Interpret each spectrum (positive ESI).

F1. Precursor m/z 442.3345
79.0544:9[C6H7+] 81.0700:59[C6H9+] 83.0857:42[C6H11+] 91.0542:7[C7H7+] 93.0700:12[C7H9+] 95.0855:71[C7H11+] 97.0649:8[C6H9O+] 97.1012:33[C7H13+] 100.0757:8[C5H10NO+] 105.0698:9[C8H9+] 107.0855:19[C8H11+] 109.1012:53[C8H13+] 111.0805:7[C7H11O+] 111.1169:16[C8H15+] 114.0918:10[C6H12NO+] 119.0859:12[C9H11+] 121.1013:29[C9H13+] 123.1168:29[C9H15+] 125.0960:7[C8H13O+] 128.1070:8[C7H14NO+] 133.1010:18[C10H13+] 135.1168:24[C10H15+] 137.1324:15[C10H17+] 139.1119:8[C9H15O+] 142.1227:8[C8H16NO+] 147.1168:19[C11H15+] 149.1324:11[C11H17+] 161.1322:14[C12H17+] 175.1481:11[C13H19+] 189.1643:7[C14H21+] 301.2889:44[C22H37+] 308.2947:20[C20H38NO+] 319.2996:100[C22H39O+] 336.3256:54[C22H42NO+] 393.2816:19[C24H41O2S+ loss of CH7NO] 442.3379:9[C25H48NO3S+ (precursor)]
Interpretation: Best formula C25H47NO3S as [M+H]+; not identified further. RT 11.5 min.

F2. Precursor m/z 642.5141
81.0701:8[C6H9+] 83.0857:11[C6H11+] 85.0760:5 85.1015:20[C6H13+] 87.0441:7[C4H7O2+] 89.0597:100[C4H9O2+] 95.0854:4 97.1011:7[C7H13+] 101.0716:3 104.1068:9 107.0852:3 109.1013:7[C8H13+] 111.1169:5[C8H15+] 117.0907:6[C6H13O2+] 133.0860:67[C6H13O3+] 135.0807:5[C9H11O+] 177.1118:19[C8H17O4+] 283.1726:5 293.2115:4[C18H29O3+] 299.2953:7[C19H39O2+] 308.2930:4 336.2224:4 394.6646:4 415.2547:4 625.4905:5 629.8262:4 631.5208:4
Interpretation: The ion is C33H72NO10+. Class: Organooxygen compounds. RT 11.6 min.

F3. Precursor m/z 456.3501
79.0544:10[C6H7+] 81.0701:75[C6H9+] 83.0856:49[C6H11+] 85.1012:7[C6H13+] 93.0700:22[C7H9+] 95.0855:93[C7H11+] 97.0649:12[C6H9O+] 97.1013:40[C7H13+] 100.0757:10[C5H10NO+] 105.0698:13[C8H9+] 107.0855:23[C8H11+] 109.1012:60[C8H13+] 111.0804:10[C7H11O+] 111.1168:17[C8H15+] 114.0912:12[C6H12NO+] 119.0858:16[C9H11+] 121.1012:34[C9H13+] 123.1167:38[C9H15+] 125.0960:9[C8H13O+] 125.1324:8[C9H17+] 128.1069:11[C7H14NO+] 133.1012:23[C10H13+] 135.1165:31[C10H15+] 137.1325:17[C10H17+] 147.1167:20[C11H15+] 149.1322:15[C11H17+] 161.1320:14[C12H17+] 175.1487:13[C13H19+] 189.1639:7[C14H21+] 205.1955:7[C15H25+] 219.2106:8[C16H27+] 301.2896:40[C22H37+] 319.2997:100[C22H39O+] 336.3266:43[C22H42NO+] 407.2974:37[C25H43O2S+ loss of CH7NO] 456.3483:12[C26H50NO3S+ (precursor)]
Interpretation: Ion formula probably C26H50NO3S+. RT 11.6 min.

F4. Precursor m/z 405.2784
81.0700:61[C6H9+] 83.0857:23[C6H11+] 91.0542:41[C7H7+] 93.0699:16[C7H9+] 95.0854:48[C7H11+] 98.0965:11 105.0698:28[C8H9+] 107.0855:23[C8H11+] 109.0646:13[C7H9O+] 109.1012:33[C8H13+] 119.0856:26[C9H11+] 121.1015:19[C9H13+] 123.1169:20[C9H15+] 126.0913:19 135.1171:20[C10H15+] 137.1327:19[C10H17+] 145.1013:11[C11H13+] 149.0235:18 155.0857:13[C12H11+] 157.1018:14[C12H13+] 167.0857:69[C13H11+] 173.0958:11[C12H13O+] 195.1168:13[C15H15+] 207.1167:13[C16H15+] 209.1324:25[C16H17+] 221.1327:10[C17H17+] 235.1124:14[C17H15O+] 235.1486:19[C18H19+] 245.1324:11[C19H17+] 247.1491:12 249.1267:11[C18H17O+] 261.1275:17[C19H17O+] 261.1642:15[C20H21+] 263.1426:28[C19H19O+] 387.2679:100[C28H35O+ loss of H2O] 405.2796:64[C28H37O2+ (precursor)]
Interpretation: The ion is C28H37O2+. RT 11.3 min.

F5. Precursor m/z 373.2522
81.0700:9[C6H9+] 83.0857:2[C6H11+] 95.0855:10[C7H11+] 105.0699:8[C8H9+] 107.0854:3[C8H11+] 109.0649:10[C7H9O+] 109.1013:5[C8H13+] 119.0855:3[C9H11+] 121.1014:5[C9H13+] 123.0805:10[C8H11O+] 137.1325:4[C10H17+] 161.1330:4[C12H17+] 169.1012:2[C13H13+] 171.0806:2[C12H11O+] 179.0857:8[C14H11+] 179.1429:3[C12H19O+] 193.1010:5[C15H13+] 197.0962:3[C14H13O+] 207.1168:6[C16H15+] 211.1110:2[C15H15O+] 221.0963:7[C16H13O+] 221.1316:2[C17H17+] 231.1174:2[C18H15+] 245.1323:3[C19H17+] 261.1270:4[C19H17O+] 273.1275:6[C20H17O+] 275.1439:4[C20H19O+ loss of C7H14] 281.1899:3[C20H25O+ loss of C7H8] 284.2665:6 285.1637:2[C22H21+ loss of C5H12O] 288.1514:3[C21H20O+•] 289.1591:6[C21H21O+ loss of C6H12] 303.1747:2[C22H23O+ loss of C5H10] 357.2215:16[C26H29O+ loss of CH4] 358.2302:2 373.2527:100[C27H33O+ (precursor)]
Interpretation: The ion is best explained as C27H33O+. RT 11.8 min.

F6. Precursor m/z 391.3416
83.0857:4 85.1012:22[C6H13+] 89.0597:100 97.1012:3 107.0702:7[C4H11O3+] 111.1169:3 130.0861:3 133.0858:37 149.0233:59 151.0966:7[C6H15O4+] 167.0338:4 177.1125:6 195.1227:21[C8H19O5+] 391.3418:5[C22H47O5+ (precursor)]
Interpretation: The ion is C22H47O5+. Class: Organooxygen compounds. RT 11.4 min.

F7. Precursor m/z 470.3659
79.0546:10[C6H7+] 81.0700:61[C6H9+] 83.0857:41[C6H11+] 85.1014:9[C6H13+] 89.0596:13 93.0700:17[C7H9+] 95.0855:72[C7H11+] 97.0648:9[C6H9O+] 97.1011:31[C7H13+] 101.0597:100[C5H9O2+] 103.0211:7[C4H7OS+] 107.0855:19[C8H11+] 109.1012:50[C8H13+] 111.0803:11[C7H11O+] 111.1167:12[C8H15+] 114.0918:9[C6H12NO+] 119.0858:9[C9H11+] 121.1010:34[C9H13+] 123.1168:35[C9H15+] 125.1322:8[C9H17+] 128.1066:9[C7H14NO+] 133.1012:17[C10H13+] 135.1165:33[C10H15+] 137.1329:11[C10H17+] 139.1112:7[C9H15O+] 147.1170:17[C11H15+] 149.1329:9[C11H17+] 161.1324:21[C12H17+] 163.1476:9[C12H19+] 177.1629:7[C13H21+] 189.1640:9[C14H21+] 301.2896:39[C22H37+] 319.2997:77[C22H39O+] 336.3260:40[C22H42NO+] 403.3046:8 421.3117:21
Interpretation: C27H52NO3S+ fits the precursor and fragments; [M+H]+ of C27H51NO3S. Structure not assigned. RT 11.7 min.

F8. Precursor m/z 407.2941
81.0700:5[C6H9+] 83.0856:18[C6H11+] 93.0700:4[C7H9+] 95.0855:9[C7H11+] 107.0855:9[C8H11+] 109.1013:5[C8H13+] 121.1011:5[C9H13+] 123.1168:3[C9H15+] 125.1326:6[C9H17+] 135.1167:3[C10H15+] 149.0235:4 163.1482:3[C12H19+] 171.0806:3[C12H11O+] 173.0959:11[C12H13O+] 177.1643:3[C13H21+] 183.1168:8[C14H15+] 197.1326:3[C15H17+] 199.1117:40[C14H15O+] 209.1322:4[C16H17+] 213.1277:8[C15H17O+] 225.1276:6[C16H17O+] 227.1433:6[C16H19O+] 237.1275:34[C17H17O+] 239.1444:4 251.1432:3[C18H19O+] 263.1430:16[C19H19O+] 264.1514:5[C19H20O+•] 265.1588:30[C19H21O+] 281.1535:23[C19H21O2+] 283.1693:4[C19H23O2+] 305.1900:3[C22H25O+] 319.2056:4[C23H27O+ loss of C5H12O] 347.2724:5[C26H35+ loss of C2H4O2] 375.2657:9 389.2841:25[C28H37O+ loss of H2O] 407.2946:100[C28H39O2+ (precursor)]
Interpretation: The ion is C28H39O2+. RT 11.2 min.

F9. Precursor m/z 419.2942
81.0700:30[C6H9+] 83.0856:22[C6H11+] 91.0543:7[C7H7+] 93.0699:6[C7H9+] 95.0855:38[C7H11+] 97.1012:12[C7H13+] 105.0699:22[C8H9+] 107.0852:7[C8H11+] 109.0649:8[C7H9O+] 109.1012:30[C8H13+] 119.0854:12[C9H11+] 121.1012:8[C9H13+] 123.1167:9[C9H15+] 129.0700:9[C10H9+] 133.1011:6[C10H13+] 137.1326:7[C10H17+] 155.0854:7[C12H11+] 157.1011:10[C12H13+] 175.1483:6[C13H19+] 195.1169:7[C15H15+] 207.1167:11[C16H15+] 209.1328:13[C16H17+] 221.1325:11[C17H17+] 223.1485:9[C17H19+] 233.1332:8[C18H17+] 235.1121:20[C17H15O+] 235.1481:10[C18H19+] 247.1487:7[C19H19+] 259.1482:7[C20H19+] 261.1276:17[C19H17O+] 261.1641:14[C20H21+] 263.1426:17[C19H19O+] 317.1898:6[C23H25O+] 357.2588:6 401.2842:100[C29H37O+ loss of H2O] 419.2952:36[C29H39O2+ (precursor)]
Interpretation: The ion is C29H39O2+. RT 11.4 min.

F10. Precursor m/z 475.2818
81.0702:45[C6H9+] 83.0493:14[C5H7O+] 83.0858:36[C6H11+] 85.0649:21[C5H9O+] 93.0700:34[C7H9+] 95.0493:32[C6H7O+] 95.0856:42[C7H11+] 97.0650:18[C6H9O+] 97.1017:14[C7H13+] 105.0706:23[C8H9+] 107.0859:44[C8H11+] 109.0650:24[C7H9O+] 109.1012:100[C8H13+] 119.0858:29[C9H11+] 121.1015:38[C9H13+] 123.0810:14[C8H11O+] 123.1168:28[C9H15+] 131.0856:21[C10H11+] 133.1009:26[C10H13+] 135.1172:22[C10H15+] 137.0602:21[C8H9O2+] 145.1013:21[C11H13+] 147.1173:27[C11H15+] 151.0759:13[C9H11O2+] 151.1133:15 157.1023:15 159.1174:23[C12H15+] 161.0966:15[C11H13O+] 161.1327:17[C12H17+] 169.0867:44[C9H13O3+] 171.1178:16[C13H15+] 173.0968:13[C12H13O+] 185.1320:16[C14H17+] 187.1489:20[C14H19+] 208.2419:14 443.2703:14
Interpretation: The ion is C29H40NaO4+. Another ion of the same compound would help confirm this. RT 11.2 min.

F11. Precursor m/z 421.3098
81.0700:10[C6H9+] 83.0856:72[C6H11+] 93.0698:7[C7H9+] 95.0492:3[C6H7O+] 95.0854:10[C7H11+] 97.1012:9[C7H13+] 105.0703:3[C8H9+] 107.0855:8[C8H11+] 109.1012:14[C8H13+] 121.1012:7[C9H13+] 123.1170:3[C9H15+] 135.1168:4[C10H15+] 139.1483:3[C10H19+] 149.1326:3[C11H17+] 157.1017:4[C12H13+] 173.0962:14[C12H13O+] 183.1167:9[C14H15+] 191.1792:3[C14H23+] 197.1328:3[C15H17+] 199.1117:46[C14H15O+] 209.1328:5[C16H17+] 213.1271:11[C15H17O+] 225.1276:8[C16H17O+] 227.1430:9[C16H19O+] 237.1273:35[C17H17O+] 239.1421:5[C17H19O+] 251.1438:5[C18H19O+] 263.1430:17[C19H19O+] 264.1508:5 265.1584:30[C19H21O+] 281.1537:24[C19H21O2+] 291.1753:4[C21H23O+] 305.1905:5[C22H25O+] 319.2053:5[C23H27O+] 403.3000:27[C29H39O+ loss of H2O] 421.3110:100[C29H41O2+ (precursor)]
Interpretation: The ion is C29H41O2+. RT 11.3 min.

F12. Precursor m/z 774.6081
81.0702:9[C6H9+] 83.0856:10[C6H11+] 85.1013:7[C6H13+] 95.0854:16[C7H11+] 97.1014:7[C7H13+] 104.1068:4 109.1011:9[C8H13+] 110.0714:5 111.0673:2 111.0917:17 112.0869:100 121.1013:7[C9H13+] 123.1168:4[C9H15+] 135.1169:4 221.0117:2 239.2382:3 265.2531:3 313.2736:81[C19H37O3+] 339.2893:63[C21H39O3+] 577.5191:47[C37H69O4+]
Interpretation: monogalactosyldiacylglycerol; MGDG 16:0_18:1; C43H80O10; [M+NH4]+. RT 13.0 min.

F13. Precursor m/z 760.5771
81.0695:2 83.0856:5[C6H11+] 85.0762:2 85.1014:17[C6H13+] 87.0440:13[C4H7O2+] 89.0598:100[C4H9O2+] 95.0856:3 97.1012:5[C7H13+] 99.1168:2 107.0702:3 109.1012:2 111.1167:3 117.0911:10[C6H13O2+] 125.1322:2 130.0861:4 131.0704:4 133.0859:54[C6H13O3+] 161.1172:3 175.0958:3 177.1122:19[C8H17O4+] 285.2791:5[C18H37O2+] 329.3037:3 570.9190:2 743.5491:3 760.5731:7[C38H82NO13+ (precursor)]
Interpretation: Likely formula C38H78O13 ([M+NH4]+, ion C38H82NO13+). Class: Organooxygen compounds. RT 11.3 min.
Ranked candidates for C38H78O13 [M+NH4]+: CCCCCCCCCCCCCCOCCOCCOCCOCCOCCOCCOCCOCCOCCOCCOCCOCCO, p=30%; something else, p=70%

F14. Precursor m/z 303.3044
79.0544:12[C6H7+] 81.0700:34[C6H9+] 83.0858:9[C6H11+] 93.0699:29[C7H9+] 95.0855:34[C7H11+] 97.1012:8[C7H13+] 105.0694:2 107.0856:23[C8H11+] 109.1012:22[C8H13+] 111.1167:4[C8H15+] 121.1011:47[C9H13+] 123.1170:10[C9H15+] 130.0930:2 135.1168:55[C10H15+] 137.1321:5[C10H17+] 149.1325:25[C11H17+] 163.1483:15[C12H19+] 177.1638:7[C13H21+] 191.1792:4[C14H23+] 205.1953:3[C15H25+ loss of C7H14] 221.2271:3[C16H29+ loss of C6H10] 233.2266:3[C17H29+ loss of C5H10] 247.2426:2[C18H31+ loss of C4H8] 303.3047:100[C22H39+ (precursor)]
Interpretation: The ion is C22H39+. RT 12.5 min.

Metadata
Source given for the study: environmental samples
MS platform: Q Exactive
Method: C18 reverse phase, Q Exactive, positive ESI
Extract: solid phase extraction (PPL), methanol
Material: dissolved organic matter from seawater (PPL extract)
Title: Lab ETNP 2017 and 2018
Tags: DOM, marine metabolomes
